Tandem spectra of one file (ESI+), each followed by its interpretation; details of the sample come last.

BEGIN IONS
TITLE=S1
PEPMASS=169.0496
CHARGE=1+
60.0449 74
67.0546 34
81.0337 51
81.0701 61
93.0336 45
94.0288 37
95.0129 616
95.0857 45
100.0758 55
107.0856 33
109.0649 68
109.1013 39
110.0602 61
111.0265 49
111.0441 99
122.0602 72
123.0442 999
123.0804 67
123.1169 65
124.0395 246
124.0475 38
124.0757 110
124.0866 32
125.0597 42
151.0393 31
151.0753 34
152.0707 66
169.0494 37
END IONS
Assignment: The ion is C8H9O4+. (p = 0.92). tR 0.9 min.
Fragment ions: 169.0494 C8H9O4+ (precursor); 125.0597 C7H9O2+; 123.0442 C7H7O2+; 111.0441 C6H7O2+; 95.0129 C5H3O2+; 93.0336 C6H5O+; 81.0701 C6H9+; 81.0337 C5H5O+

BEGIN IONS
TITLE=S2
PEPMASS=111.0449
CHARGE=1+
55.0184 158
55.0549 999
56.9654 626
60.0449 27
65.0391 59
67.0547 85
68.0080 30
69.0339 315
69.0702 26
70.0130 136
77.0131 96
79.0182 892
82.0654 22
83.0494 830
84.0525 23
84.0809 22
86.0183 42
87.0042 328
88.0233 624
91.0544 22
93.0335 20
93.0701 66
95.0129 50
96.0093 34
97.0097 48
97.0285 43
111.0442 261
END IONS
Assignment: The ion is C6H7O2+. (p = 0.92). tR 0.9 min.
Fragment ions: 111.0442 C6H7O2+ (precursor); 97.0285 C5H5O2+; 95.0129 C5H3O2+; 83.0494 C5H7O+; 79.0182 C5H3O+; 69.0339 C4H5O+; 67.0547 C5H7+; 65.0391 C5H5+; 55.0549 C4H7+; 55.0184 C3H3O+

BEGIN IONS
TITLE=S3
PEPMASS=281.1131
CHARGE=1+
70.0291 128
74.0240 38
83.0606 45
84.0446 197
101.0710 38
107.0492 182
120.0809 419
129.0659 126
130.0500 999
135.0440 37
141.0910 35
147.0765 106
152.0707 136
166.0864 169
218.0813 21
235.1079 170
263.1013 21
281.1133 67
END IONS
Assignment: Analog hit: FA 9:4 amide of glutamine | [M+H]+ | delta +1.9793 | +O -CH2. 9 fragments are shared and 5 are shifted. That gives C13H16N2O5 ([M+H]+). Treat the relationship as a lead only. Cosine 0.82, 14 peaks. tR 0.9 min.
Fragment ions: 281.1133 C13H17N2O5+ (precursor); 235.1079 C12H15N2O3+; 152.0707 C8H10NO2+; 147.0765 C5H11N2O3+; 135.0440 C8H7O2+; 130.0500 C5H8NO3+; 129.0659 C5H9N2O2+; 120.0809 C8H10N+; 107.0492 C7H7O+; 101.0710 C4H9N2O+; 84.0446 C4H6NO+; 83.0606 C4H7N2+

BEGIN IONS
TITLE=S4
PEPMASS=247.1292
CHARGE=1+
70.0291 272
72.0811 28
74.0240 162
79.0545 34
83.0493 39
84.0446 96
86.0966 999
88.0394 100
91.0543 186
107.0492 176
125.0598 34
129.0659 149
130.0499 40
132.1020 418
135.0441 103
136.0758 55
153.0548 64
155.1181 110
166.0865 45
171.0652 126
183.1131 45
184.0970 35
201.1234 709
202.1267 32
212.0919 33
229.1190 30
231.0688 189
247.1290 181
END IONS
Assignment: The ion is C10H19N2O5+. (p = 1.00). tR 0.9 min.
Fragment ions: 247.1290 C10H19N2O5+ (precursor); 201.1234 C9H17N2O3+; 183.1131 C9H15N2O2+; 171.0652 C8H11O4+; 166.0865 C9H12NO2+; 155.1181 C8H15N2O+; 153.0548 C8H9O3+; 136.0758 C8H10NO+; 135.0441 C8H7O2+; 132.1020 C6H14NO2+; 130.0499 C5H8NO3+; 129.0659 C5H9N2O2+; 107.0492 C7H7O+; 91.0543 C7H7+; 88.0394 C3H6NO2+; 86.0966 C5H12N+; 84.0446 C4H6NO+; 74.0240 C2H4NO2+; 70.0291 C3H4NO+

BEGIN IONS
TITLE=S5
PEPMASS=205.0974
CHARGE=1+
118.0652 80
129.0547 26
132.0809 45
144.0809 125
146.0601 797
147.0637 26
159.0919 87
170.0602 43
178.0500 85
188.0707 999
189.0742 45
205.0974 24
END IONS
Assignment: Neutral formula C11H12N2O2 ([M+H]+); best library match Tryptophan, SMILES NC(Cc1c[nH]c2ccccc12)C(=O)O. Ambiguous: O=C(O)CNCc1c[nH]c2ccccc12 fits too. Class: Organoheterocyclic compounds / Indoles and derivatives. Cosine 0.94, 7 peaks. tR 0.9 min.
Fragment ions: 205.0974 C11H13N2O2+ (precursor); 188.0707 C11H10NO2+; 170.0602 C11H8NO+; 159.0919 C10H11N2+; 146.0601 C9H8NO+; 144.0809 C10H10N+; 132.0809 C9H10N+; 118.0652 C8H8N+

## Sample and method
Organism or sample type: Homo sapiens
MS platform: Q Exactive
Clinical group: healthy
Method: C18 positive ESI, Q Exactive
Material: urine
Extract: methanol
Study: Amerindians UrbanizationGradient
Tags: feces, urine, skin, urban
MassIVE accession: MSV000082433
